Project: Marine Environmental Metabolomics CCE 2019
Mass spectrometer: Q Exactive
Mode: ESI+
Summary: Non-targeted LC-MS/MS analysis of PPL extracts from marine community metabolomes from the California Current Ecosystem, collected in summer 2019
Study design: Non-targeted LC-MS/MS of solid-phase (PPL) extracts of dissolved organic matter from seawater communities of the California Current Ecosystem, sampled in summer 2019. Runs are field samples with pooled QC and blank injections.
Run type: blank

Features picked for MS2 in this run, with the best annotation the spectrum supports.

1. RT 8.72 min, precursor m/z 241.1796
81.0705   14 = C6H9+
95.0859   16 = C7H11+
107.0860   13 = C8H11+
111.0443   24 = C6H7O2+
112.0480   16
121.1014   13 = C9H13+
123.0806   15 = C8H11O+
130.1592   25
131.1628   28
133.1013   19
137.0963   14 = C9H13O+
147.1168   20 = C11H15+ (C3H10O3 lost)
149.1325   21 = C11H17+ (C3H8O3 lost)
151.1113   17 = C10H15O+ (C4H10O2 lost)
177.1639   30 = C13H21+ (CH2O2 + H2O lost)
187.1482   19 = C14H19+ (3 H2O lost)
205.1588   23 = C14H21O+ (2 H2O lost)
223.1692   100 = C14H23O2+ (H2O lost)
ID: Likely formula C14H24O3 ([M+H]+, ion C14H25O3+). (p = 0.92)

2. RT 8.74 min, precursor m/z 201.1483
79.0550   3
80.9485   4
81.0705   88 = C6H9+
95.0862   9 = C7H11+
109.0651   3
109.1014   8 = C8H13+ (C3H8O3 lost)
115.9800   8
123.1170   100 = C9H15+ (C2H6O3 lost)
128.9509   6
129.9524   4
131.9744   35
133.1013   10 = C10H13+ (CH8O3 lost)
149.9846   15
151.1120   6 = C10H15O+ (CH6O2 lost)
159.9703   10
169.1226   7 = C10H17O2+ (CH4O lost)
177.9797   6
187.1329   4 = C10H19O3+ (CH2 lost)
ID: Likely formula C11H20O3 ([M+H]+, ion C11H21O3+). (p = 0.91)

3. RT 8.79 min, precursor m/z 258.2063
81.0706   4 = C6H9+
95.0859   3
99.0810   5 = C6H11O+
109.0651   3
121.1013   4 = C9H13+
123.1170   3
133.1013   10 = C10H13+
145.1011   4 = C11H13+
147.1168   9 = C11H15+
149.1326   20 = C11H17+
163.1483   4 = C12H19+ (C2H9NO3 lost)
165.1278   6 = C11H17O+ (C3H11NO2 lost)
177.1639   14 = C13H21+ (CH7NO3 lost)
187.1484   8 = C14H19+ (H9NO3 lost)
195.1747   5 = C13H23O+ (CH5NO2 lost)
205.1588   22 = C14H21O+ (2 H2O + NH3 lost)
223.1693   100 = C14H23O2+ (H2O + NH3 lost)
241.1798   25 = C14H25O3+ (NH3 lost)
ID: Likely formula C14H24O3 ([M+NH4]+, ion C14H28NO3+). (p = 0.98)

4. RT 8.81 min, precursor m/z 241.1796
81.0706   20 = C6H9+
93.0706   13 = C7H9+
95.0861   16 = C7H11+
99.0809   28 = C6H11O+
107.0860   16 = C8H11+
109.0652   41 = C7H9O+
109.1016   12 = C8H13+
121.1017   14 = C9H13+
133.1009   13
147.1169   23 = C11H15+ (C3H10O3 lost)
149.1329   13 = C11H17+ (C3H8O3 lost)
163.1482   17 = C12H19+ (C2H6O3 lost)
165.1275   45 = C11H17O+ (C3H8O2 lost)
177.1643   16 = C13H21+ (CH2O2 + H2O lost)
187.1483   20 = C14H19+ (3 H2O lost)
205.1591   34 = C14H21O+ (2 H2O lost)
206.1539   26
223.1693   100 = C14H23O2+ (H2O lost)
ID: The ion is C14H25O3+. (p = 1.00)

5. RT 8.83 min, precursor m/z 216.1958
79.0548   2
81.0705   16 = C6H9+
83.0861   3
85.0654   7 = C5H9O+
93.0704   6 = C7H9+
95.0860   6 = C7H11+
97.1017   2
99.0809   4
107.0859   10 = C8H11+
109.1015   9 = C8H13+
111.1173   1
121.1014   7 = C9H13+ (C3H13NO2 lost)
123.1171   9 = C9H15+ (C3H11NO2 lost)
135.1169   3
151.9382   1
163.1481   17 = C12H19+ (2 H2O + NH3 lost)
181.1587   3
199.1693   100 = C12H23O2+ (NH3 lost)
ID: Likely formula C12H22O2 ([M+NH4]+, ion C12H26NO2+). Class: Organooxygen compounds. (p = 0.95)

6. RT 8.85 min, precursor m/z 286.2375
81.0706   36 = C6H9+
83.0862   19 = C6H11+
93.0705   11 = C7H9+
95.0860   33 = C7H11+
107.0860   11 = C8H11+
109.1015   39 = C8H13+
111.0810   14 = C7H11O+
121.1013   11 = C9H13+
123.1171   81 = C9H15+
133.1013   43 = C10H13+
151.1117   13 = C10H15O+
155.1069   15 = C9H15O2+
169.1222   25 = C10H17O2+
187.1329   99 = C10H19O3+ (C6H13N lost)
215.1798   18 = C16H23+ (H9NO3 lost)
233.1895   18
245.0785   61
251.2005   100 = C16H27O2+ (H2O + NH3 lost)
ID: Likely formula C16H28O3 ([M+NH4]+, ion C16H32NO3+). (p = 0.93)

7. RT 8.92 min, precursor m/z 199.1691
79.0549   14 = C6H7+
81.0705   100 = C6H9+
83.0861   21 = C6H11+
85.0654   12 = C5H9O+
89.0603   10
93.0704   29 = C7H9+
95.0861   64 = C7H11+
97.1017   8 = C7H13+
99.0809   38 = C6H11O+
107.0860   35 = C8H11+ (C4H12O2 lost)
109.1017   17 = C8H13+ (C4H10O2 lost)
111.1172   8 = C8H15+ (C4H8O2 lost)
121.1015   29 = C9H13+ (C3H10O2 lost)
123.1171   50 = C9H15+ (C3H8O2 lost)
135.1169   11 = C10H15+ (C2H8O2 lost)
163.1481   39 = C12H19+ (2 H2O lost)
181.1588   44 = C12H21O+ (H2O lost)
199.1692   68 = precursor
ID: The ion is C12H23O2+. (p = 1.00)

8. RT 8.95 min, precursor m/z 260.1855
81.0704   11 = C6H9+
95.0860   9 = C7H11+
119.0856   26 = C9H11+
123.1170   8 = C9H15+
127.0757   11 = C7H11O2+
137.0962   26 = C9H13O+
141.0911   8 = C8H13O2+
147.1169   38 = C11H15+
151.1119   44 = C10H15O+
165.0913   15 = C10H13O2+ (C3H13NO2 lost)
165.1273   27 = C11H17O+ (C2H9NO3 lost)
183.1380   100 = C11H19O2+ (C2H7NO2 lost)
193.1221   8 = C12H17O2+ (CH9NO2 lost)
201.1124   25 = C10H17O4+ (C3H9N lost)
211.1329   66 = C12H19O3+ (CH7NO lost)
225.1487   32 = C13H21O3+ (H2O + NH3 lost)
229.1436   90 = C12H21O4+ (CH5N lost)
243.1597   23 = C13H23O4+ (NH3 lost)
ID: Likely formula C13H22O4 ([M+NH4]+, ion C13H26NO4+). (p = 0.98)

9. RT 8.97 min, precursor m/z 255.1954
81.0706   14 = C6H9+
83.0865   11 = C6H11+
85.0654   11 = C5H9O+
93.0704   10 = C7H9+
95.0859   22 = C7H11+
97.0654   15 = C6H9O+
107.0859   21 = C8H11+
109.1018   18 = C8H13+
121.1016   16 = C9H13+
125.0236   16
135.1171   12 = C10H15+
147.1171   12
161.1329   11 = C12H17+ (C3H10O3 lost)
181.0857   35
195.1380   13 = C12H19O2+ (C3H8O lost)
199.0966   59
237.1486   14
237.1850   100 = C15H25O2+ (H2O lost)
ID: The ion is C15H27O3+. (p = 0.99).
Candidates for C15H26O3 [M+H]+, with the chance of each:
  4-hydroxybut-2-enyl undec-10-enoate, C=CCCCCCCCCC(=O)OCC=CCO: 0.31
  Oxacyclohexadecane-2,13-dione, O=C1CCCCCCCCCCC(=O)OCCC1: 0.07
  something else: 0.62

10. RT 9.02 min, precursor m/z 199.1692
75.0448   7 = C3H7O2+
79.0550   9 = C6H7+
81.0705   31 = C6H9+
83.0862   10 = C6H11+
85.0654   65 = C5H9O+
93.0704   17 = C7H9+
95.0861   20 = C7H11+
97.1018   12 = C7H13+
99.0809   15 = C6H11O+
107.0859   30 = C8H11+ (C4H12O2 lost)
109.1016   100 = C8H13+ (C4H10O2 lost)
111.0807   6 = C7H11O+ (C5H12O lost)
121.1014   18 = C9H13+ (C3H10O2 lost)
123.1171   14 = C9H15+ (C3H8O2 lost)
135.1171   7 = C10H15+ (C2H8O2 lost)
163.1481   28 = C12H19+ (2 H2O lost)
181.1587   33 = C12H21O+ (H2O lost)
199.1692   62 = precursor
ID: The ion is C12H23O2+. (p = 1.00)

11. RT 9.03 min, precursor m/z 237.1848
81.0704   25 = C6H9+
85.0654   19 = C5H9O+
91.0548   14 = C7H7+
93.0704   40 = C7H9+
95.0860   17 = C7H11+
107.0859   18 = C8H11+
109.0652   35 = C7H9O+
109.1016   22 = C8H13+
111.0809   15 = C7H11O+
119.0859   18 = C9H11+
121.1015   16 = C9H13+
123.1171   20 = C9H15+
135.0809   14 = C9H11O+
147.1169   46 = C11H15+ (C4H10O2 lost)
163.1483   18 = C12H19+ (C3H6O2 lost)
172.9773   22
219.1749   15 = C15H23O+ (H2O lost)
237.1848   100 = precursor
ID: The ion is C15H25O2+. (p = 1.00)

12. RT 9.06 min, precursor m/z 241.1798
81.0705   28 = C6H9+
85.1019   22 = C6H13+
93.0704   26 = C7H9+
95.0861   43 = C7H11+
97.0652   27 = C6H9O+
105.0703   21 = C8H9+
107.0859   26 = C8H11+
113.0964   22 = C7H13O+
121.1014   39 = C9H13+
131.0858   22 = C10H11+
145.1014   30 = C11H13+ (C3H12O3 lost)
147.1169   74 = C11H15+ (C3H10O3 lost)
163.1483   19 = C12H19+ (C2H6O3 lost)
187.1482   64 = C14H19+ (3 H2O lost)
200.2376   31
205.1588   29 = C14H21O+ (2 H2O lost)
223.1694   100 = C14H23O2+ (H2O lost)
241.1813   20 = precursor
ID: The ion is C14H25O3+. (p = 0.98)

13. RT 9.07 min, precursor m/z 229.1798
81.0705   45 = C6H9+
83.0861   50 = C6H11+
93.0704   13 = C7H9+
95.0860   100 = C7H11+
97.1016   13 = C7H13+
101.0965   7 = C6H13O+
109.1015   74 = C8H13+
111.0809   9 = C7H11O+
119.0858   8 = C9H11+
123.1170   15 = C9H15+
133.1013   10 = C10H13+ (C3H12O3 lost)
135.1169   19 = C10H15+ (C3H10O3 lost)
147.1168   9 = C11H15+ (C2H10O3 lost)
165.1639   31 = C12H21+ (CH2O2 + H2O lost)
175.1481   28 = C13H19+ (3 H2O lost)
183.1745   7 = C12H23O+ (CH2O2 lost)
211.1695   7 = C13H23O2+ (H2O lost)
229.1799   75 = precursor
ID: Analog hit: Brassylic acid | O=C(O)CCCCCCCCCCCC(=O)O | [M+H-H2O]+ | delta +2.0157 | +H2. 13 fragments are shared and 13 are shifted. That gives C13H25O3+. Most simply two more hydrogens (a reduced form), position undetermined. The link is tentative.

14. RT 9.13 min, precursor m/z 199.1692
75.0446   27 = C3H7O2+
81.0704   39 = C6H9+
85.0653   44 = C5H9O+
89.0603   36
93.0702   24 = C7H9+
95.0861   76 = C7H11+
99.0810   45 = C6H11O+
106.9924   17
107.0857   41 = C8H11+ (C4H12O2 lost)
109.1016   100 = C8H13+ (C4H10O2 lost)
121.1014   22 = C9H13+ (C3H10O2 lost)
123.1171   35 = C9H15+ (C3H8O2 lost)
125.0028   22
125.0962   17 = C8H13O+ (C4H10O lost)
158.1541   28
163.1480   31 = C12H19+ (2 H2O lost)
181.1587   58 = C12H21O+ (H2O lost)
199.1694   17 = precursor
ID: The ion is C12H23O2+. (p = 1.00)

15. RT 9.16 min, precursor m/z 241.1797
81.0705   26 = C6H9+
93.0705   27 = C7H9+
95.0496   32 = C6H7O+
95.0861   34 = C7H11+
107.0859   21 = C8H11+
109.0651   16 = C7H9O+
109.1017   18 = C8H13+
121.1014   27 = C9H13+
145.1012   16 = C11H13+ (C3H12O3 lost)
147.1170   41 = C11H15+ (C3H10O3 lost)
151.1119   51 = C10H15O+ (C4H10O2 lost)
163.1478   16 = C12H19+ (C2H6O3 lost)
165.1279   18 = C11H17O+ (C3H8O2 lost)
177.1638   16 = C13H21+ (CH2O2 + H2O lost)
187.1483   34 = C14H19+ (3 H2O lost)
205.1585   34 = C14H21O+ (2 H2O lost)
223.1694   100 = C14H23O2+ (H2O lost)
241.1817   22 = precursor
ID: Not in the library, but it fragments like FA 18:2;O offset by -56.0626 = -C4H8. 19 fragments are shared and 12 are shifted. Formula C14H24O3, [M+H]+. The link is tentative.

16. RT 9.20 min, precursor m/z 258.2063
81.0704   3
85.0654   8 = C5H9O+
93.0704   4 = C7H9+
95.0860   7 = C7H11+
107.0858   4 = C8H11+
109.1015   8 = C8H13+
121.1014   9 = C9H13+
123.0806   41 = C8H11O+
135.1174   3
149.0958   3
163.1480   12 = C12H19+ (C2H9NO3 lost)
177.1637   9 = C13H21+ (CH7NO3 lost)
187.1479   5 = C14H19+ (H9NO3 lost)
195.1742   4 = C13H23O+ (CH5NO2 lost)
205.1587   27 = C14H21O+ (2 H2O + NH3 lost)
223.1692   100 = C14H23O2+ (H2O + NH3 lost)
226.1798   3
241.1797   22 = C14H25O3+ (NH3 lost)
ID: Likely formula C14H24O3 ([M+NH4]+, ion C14H28NO3+). (p = 0.96)

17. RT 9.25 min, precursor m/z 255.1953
83.0861   12 = C6H11+
95.0861   32 = C7H11+
107.0859   36 = C8H11+
109.1015   65 = C8H13+
113.0600   18 = C6H9O2+
121.1015   44 = C9H13+
135.1169   29 = C10H15+
137.0963   20 = C9H13O+
151.1118   19 = C10H15O+
161.1325   27 = C12H17+ (C3H10O3 lost)
175.1479   12 = C13H19+ (C2H8O3 lost)
177.1277   13 = C12H17O+ (C3H10O2 lost)
177.1638   26 = C13H21+ (C2H6O3 lost)
179.1430   26 = C12H19O+ (C3H8O2 lost)
191.1795   69 = C14H23+ (CH2O2 + H2O lost)
201.1636   12 = C15H21+ (3 H2O lost)
219.1743   42 = C15H23O+ (2 H2O lost)
237.1849   100 = C15H25O2+ (H2O lost)
ID: The ion is C15H27O3+. (p = 1.00)

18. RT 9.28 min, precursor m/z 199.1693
81.0705   26 = C6H9+
83.0863   9 = C6H11+
85.0654   100 = C5H9O+
93.0704   7 = C7H9+
95.0861   13 = C7H11+
99.0809   50 = C6H11O+
107.0860   9 = C8H11+ (C4H12O2 lost)
109.1018   6 = C8H13+ (C4H10O2 lost)
111.0812   6 = C7H11O+ (C5H12O lost)
121.1015   8 = C9H13+ (C3H10O2 lost)
123.1171   15 = C9H15+ (C3H8O2 lost)
125.0027   7
125.0964   5 = C8H13O+ (C4H10O lost)
127.1122   7 = C8H15O+ (C4H8O lost)
137.1325   8 = C10H17+ (C2H6O2 lost)
158.1540   10
163.1481   17 = C12H19+ (2 H2O lost)
181.1587   35 = C12H21O+ (H2O lost)
ID: The ion is C12H23O2+. (p = 1.00)

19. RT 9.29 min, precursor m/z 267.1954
81.0705   23 = C6H9+
83.0861   7 = C6H11+
85.0655   10 = C5H9O+
93.0705   12 = C7H9+
95.0861   35 = C7H11+
105.0702   7 = C8H9+
107.0859   13 = C8H11+
109.1015   19 = C8H13+
121.1013   13 = C9H13+
123.0806   7 = C8H11O+
125.0965   8 = C8H13O+
133.1017   10 = C10H13+
137.0964   18 = C9H13O+
147.1173   9 = C11H15+
203.1798   18 = C15H23+ (CH2O2 + H2O lost)
239.2007   47 = C15H27O2+ (CO lost)
249.1850   31 = C16H25O2+ (H2O lost)
267.1954   100 = precursor
ID: The ion is C16H27O3+. (p = 0.99)

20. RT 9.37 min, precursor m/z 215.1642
79.0548   12 = C6H7+
81.0705   82 = C6H9+
83.0861   34 = C6H11+
91.0547   9 = C7H7+
95.0860   83 = C7H11+
97.1016   21 = C7H13+
105.0702   17 = C8H9+
107.0859   26 = C8H11+
109.1015   10 = C8H13+
119.0857   6 = C9H11+ (C3H12O3 lost)
121.1014   10 = C9H13+ (C3H10O3 lost)
123.1170   5 = C9H15+ (C3H8O3 lost)
137.1325   78 = C10H17+ (C2H6O3 lost)
147.1168   56 = C11H15+ (CH8O3 lost)
155.1430   10 = C10H19O+ (C2H4O2 lost)
165.1274   9 = C11H17O+ (CH6O2 lost)
183.1380   14 = C11H19O2+ (CH4O lost)
201.1485   100 = C11H21O3+ (CH2 lost)
ID: Likely formula C12H22O3 ([M+H]+, ion C12H23O3+). (p = 1.00)

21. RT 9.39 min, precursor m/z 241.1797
79.0548   2
81.0705   2
85.0654   21 = C5H9O+
93.0704   4
95.0497   100 = C6H7O+
95.0859   3
99.0446   2
103.0759   5 = C5H11O2+
105.0703   3
119.0858   5 = C9H11+
121.1015   17 = C9H13+
123.0808   5 = C8H11O+
139.1117   4 = C9H15O+
165.1275   64 = C11H17O+ (C3H8O2 lost)
187.1479   3
205.1588   5 = C14H21O+ (2 H2O lost)
223.1694   27 = C14H23O2+ (H2O lost)
241.1801   5 = precursor
ID: The ion is C14H25O3+. (p = 1.00)

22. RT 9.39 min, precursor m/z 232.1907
79.0549   3
81.0705   20 = C6H9+
83.0861   8 = C6H11+
85.0653   2
91.0548   2
95.0861   19 = C7H11+
97.1017   5 = C7H13+
105.0703   4
107.0860   6 = C8H11+
109.1016   5 = C8H13+
121.1016   3
137.1326   26 = C10H17+ (C2H9NO3 lost)
147.1169   19 = C11H15+ (CH11NO3 lost)
155.1431   5 = C10H19O+ (C2H7NO2 lost)
165.1275   4 = C11H17O+ (CH9NO2 lost)
183.1379   13 = C11H19O2+ (CH7NO lost)
201.1486   100 = C11H21O3+ (CH5N lost)
215.1642   8 = C12H23O3+ (NH3 lost)
ID: The ion is C12H26NO3+. Class: Fatty Acyls. (p = 1.00)

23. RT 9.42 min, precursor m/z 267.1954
81.0705   15 = C6H9+
83.0863   15 = C6H11+
93.0704   23 = C7H9+
95.0859   39 = C7H11+
107.0861   19 = C8H11+
109.1015   31 = C8H13+
121.1014   17 = C9H13+
133.1015   18 = C10H13+
135.1171   21 = C10H15+
149.1333   16 = C11H17+
151.1124   18 = C10H15O+
175.1488   17 = C13H19+ (C3H8O3 lost)
193.1594   13 = C13H21O+ (C3H6O2 lost)
203.1798   22 = C15H23+ (CH2O2 + H2O lost)
235.1700   16 = C15H23O2+ (CH4O lost)
239.2008   49 = C15H27O2+ (CO lost)
249.1850   29 = C16H25O2+ (H2O lost)
267.1953   100 = precursor
ID: The ion is C16H27O3+. (p = 0.99)

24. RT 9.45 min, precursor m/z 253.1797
81.0706   4
93.0700   2
95.0496   15 = C6H7O+
95.0862   4 = C7H11+
105.0339   6 = C7H5O+
107.0855   3
109.0650   5 = C7H9O+
109.1016   5 = C8H13+
113.0600   6 = C6H9O2+
133.1011   2
137.0958   3
163.0753   5
179.1065   6 = C11H15O2+ (C4H10O lost)
197.1173   100 = C11H17O3+ (C4H8 lost)
221.1540   5 = C14H21O2+ (CH4O lost)
235.0753   3
235.1698   3
253.1801   41 = precursor
ID: The ion is C15H25O3+. (p = 1.00)

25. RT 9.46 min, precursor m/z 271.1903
81.0704   14 = C6H9+
85.0654   7 = C5H9O+
95.0496   10 = C6H7O+
95.0860   17 = C7H11+
107.0859   7 = C8H11+
109.0651   31 = C7H9O+
109.1015   10 = C8H13+
113.0601   8 = C6H9O2+
119.0859   8 = C9H11+
121.1012   6 = C9H13+
123.0807   15 = C8H11O+
133.1015   6 = C10H13+
147.1172   8 = C11H15+
211.1695   5 = C13H23O2+ (C2H4O2 lost)
221.1536   61 = C14H21O2+ (CH6O2 lost)
239.1641   100 = C14H23O3+ (CH4O lost)
253.1811   11 = C15H25O3+ (H2O lost)
254.2467   13
ID: Likely formula C15H26O4 ([M+H]+, ion C15H27O4+). (p = 0.96)

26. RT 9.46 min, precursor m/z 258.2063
79.0550   2
81.0705   4
93.0705   3
95.0861   3
99.0808   8 = C6H11O+
107.0860   10 = C8H11+
109.0652   6 = C7H9O+
121.1014   5 = C9H13+
125.0965   5 = C8H13O+
135.0809   2
153.0915   3
163.1475   5
177.1641   8 = C13H21+ (CH7NO3 lost)
187.1485   3
195.1745   6 = C13H23O+ (CH5NO2 lost)
205.1590   13 = C14H21O+ (2 H2O + NH3 lost)
223.1692   100 = C14H23O2+ (H2O + NH3 lost)
241.1796   38 = C14H25O3+ (NH3 lost)
ID: Likely formula C14H24O3 ([M+NH4]+, ion C14H28NO3+). (p = 0.97)

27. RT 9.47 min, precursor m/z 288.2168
81.0704   6 = C6H9+
95.0861   8 = C7H11+
99.0811   4 = C6H11O+
107.0859   6 = C8H11+
109.0653   8 = C7H9O+
109.1017   5 = C8H13+
123.0807   31 = C8H11O+
127.0759   7 = C7H11O2+
127.1121   4 = C8H15O+
133.1008   5 = C10H13+
141.1277   5 = C9H17O+
151.1110   5
175.1487   8 = C13H19+
193.1588   11 = C13H21O+ (C2H9NO3 lost)
211.1697   4 = C13H23O2+ (C2H7NO2 lost)
221.1536   43 = C14H21O2+ (CH9NO2 lost)
239.1642   100 = C14H23O3+ (CH7NO lost)
253.1801   22 = C15H25O3+ (H2O + NH3 lost)
ID: Likely formula C15H26O4 ([M+NH4]+, ion C15H30NO4+). (p = 0.95)

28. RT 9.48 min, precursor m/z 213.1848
79.0547   13 = C6H7+
81.0705   92 = C6H9+
83.0862   22 = C6H11+
88.0762   12
93.0705   31 = C7H9+
95.0860   100 = C7H11+
97.1016   12 = C7H13+
99.0808   16 = C6H11O+
107.0860   45 = C8H11+
109.1016   28 = C8H13+
121.1015   52
123.1170   36 = C9H15+ (C4H10O2 lost)
135.1170   37 = C10H15+ (C3H10O2 lost)
137.1326   18 = C10H17+ (C3H8O2 lost)
145.0430   19
177.1639   50 = C13H21+ (2 H2O lost)
195.1743   14 = C13H23O+ (H2O lost)
213.1848   89 = precursor
ID: The ion is C13H25O2+. (p = 1.00)

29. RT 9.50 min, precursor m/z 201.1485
81.0705   100 = C6H9+
91.0549   13 = C7H7+
93.0703   21 = C7H9+
95.0861   80 = C7H11+
97.1017   19 = C7H13+
115.9799   16
123.1172   19 = C9H15+ (C2H6O3 lost)
131.9743   64
137.1326   83 = C10H17+ (CH2O2 + H2O lost)
147.1167   62 = C11H15+ (3 H2O lost)
149.9851   26
155.1432   13 = C10H19O+ (CH2O2 lost)
155.9752   13
159.9689   19
165.1276   18 = C11H17O+ (2 H2O lost)
177.9797   14
183.1385   15 = C11H19O2+ (H2O lost)
201.1488   41 = precursor
ID: The ion is C11H21O3+. Possibly formed in the source. (p = 1.00)
